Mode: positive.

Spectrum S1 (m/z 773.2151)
135.0021 4
145.0479 4
287.0522 100 C15H11O6+
288.0573 14
289.0557 3
449.1070 18 C21H21O11+
450.1104 9
Best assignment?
Composition C33H41O21+; not identified further. Likely class: Flavonoids. (p = 1.00). Eluted at 192 s.

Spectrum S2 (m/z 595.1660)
147.0761 27
248.1205 24
295.0576 38 C17H11O5+
307.0585 32 C18H11O5+
325.0694 100 C18H13O6+
337.0693 73 C19H13O6+
338.0732 20
349.0687 39
355.0793 48 C19H15O7+
361.0679 26
379.0792 97
380.0823 22
391.0815 43
403.0782 40
409.0899 73
421.0900 55
427.1010 46 C22H19O9+
439.1002 47
457.1114 87 C23H21O10+
458.1119 23
481.1134 30
523.1224 28 C27H23O11+ (H8O4 lost)
Identity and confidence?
Composition C27H31O15+; not identified further. (p = 1.00). Eluted at 212 s.

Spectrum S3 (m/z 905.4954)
101.0729 11
173.1277 17 C8H17N2O2+
200.1375 12
201.1223 23
228.1331 28
311.1686 15
329.1804 100
330.1813 24
428.2477 39
511.2863 12
529.2963 39
530.3016 12
598.3153 17
616.3262 14
681.3550 12
699.3662 20
700.3731 11
752.3936 15
770.4098 30
771.4097 12
788.4114 22
905.4904 31 C38H69N10O15+ precursor
Identity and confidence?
Likely formula C38H68N10O15 ([M+H]+, ion C38H69N10O15+). (p = 0.93). Eluted at 213 s.
Candidates for C38H68N10O15 [M+H]+, with the chance of each: CC(NC(=O)C(NC(=O)C(CO)NC(=O)C(NC(=O)C(NC(=O)C(CCC(N)=O)NC(=O)C(NC(=O)C(N)C(C)O)C(C)C)C(C)C)C(C)O)C(C)O)C(=O)NC(C(=O)O)C(C)C, p=0.10; CC(C)CC(NC(=O)C(N)CO)C(=O)NC(CCC(N)=O)C(=O)NC(C(=O)NC(C(=O)NC(CO)C(=O)NC(C(=O)NC(C)C(=O)NC(C(=O)O)C(C)C)C(C)O)C(C)O)C(C)C (in silico), p=0.04; other, p=0.86

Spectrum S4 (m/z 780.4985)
84.0844 7
135.0029 3 C2H3N2O5+
147.0753 5
181.1336 3
197.1624 8
211.1416 5
227.0991 4
244.1274 76
245.1265 3
310.2088 4
323.2469 3
341.2505 9
393.2805 3
438.3036 3
440.2496 18
441.2519 7
509.3776 7
510.3841 3
537.3738 20
538.3789 10
553.3357 5
780.4987 100 C37H66N9O9+ precursor
Which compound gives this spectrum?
Likely formula C37H65N9O9 ([M+H]+, ion C37H66N9O9+). Likely class: Polypeptides. (p = 0.97). Eluted at 215 s.
Candidates for C37H65N9O9 [M+H]+, with the chance of each: CC(C)CC(NC(=O)C(NC(=O)C(N)CCCCN)C(C)C)C(=O)N1CCCC1C(=O)NC(C(=O)N1CCCC1C(=O)NC(CCC(N)=O)C(=O)O)C(C)C, p=0.48; other, p=0.52

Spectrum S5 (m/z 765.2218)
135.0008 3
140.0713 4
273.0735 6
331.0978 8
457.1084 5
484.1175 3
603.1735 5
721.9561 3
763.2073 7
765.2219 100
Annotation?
Likely formula C33H42O19 ([M+Na]+, ion C33H42NaO19+). (p = 0.92). Eluted at 217 s.
Candidates for C33H42O19 [M+Na]+, with the chance of each: CC1OC(OCC2OC(Oc3cc(O)c4c(c3)OC(c3ccc(OC5OC(CO)C(O)C(O)C5O)cc3)CC4=O)C(O)C(O)C2O)C(O)C(O)C1O, p=0.06; CC1OC(OC2C(Oc3cc(O)c4c(c3)OC(c3ccc(O)cc3)CC4=O)OC(CO)C(O)C2O)C(O)C(O)C1OC1OC(CO)C(O)C(O)C1O, p=0.05; CC1OC(OCC2OC(Oc3ccc(C4CC(=O)c5c(O)cc(OC6OC(CO)C(O)C(O)C6O)cc5O4)cc3)C(O)C(O)C2O)C(O)C(O)C1O, p=0.04; CC1OC(OCC2OC(OC3=Cc4c(O)cc(OC5OC(CO)C(O)C(O)C5O)cc4OC3c3ccc(O)cc3)C(O)C(O)C2O)C(O)C(O)C1O, p=0.03; other, p=0.82

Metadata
Source given for the study: food metagenome
Acquired on: maXis
Study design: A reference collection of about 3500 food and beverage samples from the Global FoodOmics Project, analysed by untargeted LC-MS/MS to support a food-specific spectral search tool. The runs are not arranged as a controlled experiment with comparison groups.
Material: food and beverage
Extract: ethanol
Method: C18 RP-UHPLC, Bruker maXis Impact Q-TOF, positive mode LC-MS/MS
Data set: Global Foodomics dataset 3500
Tags: food
Accession: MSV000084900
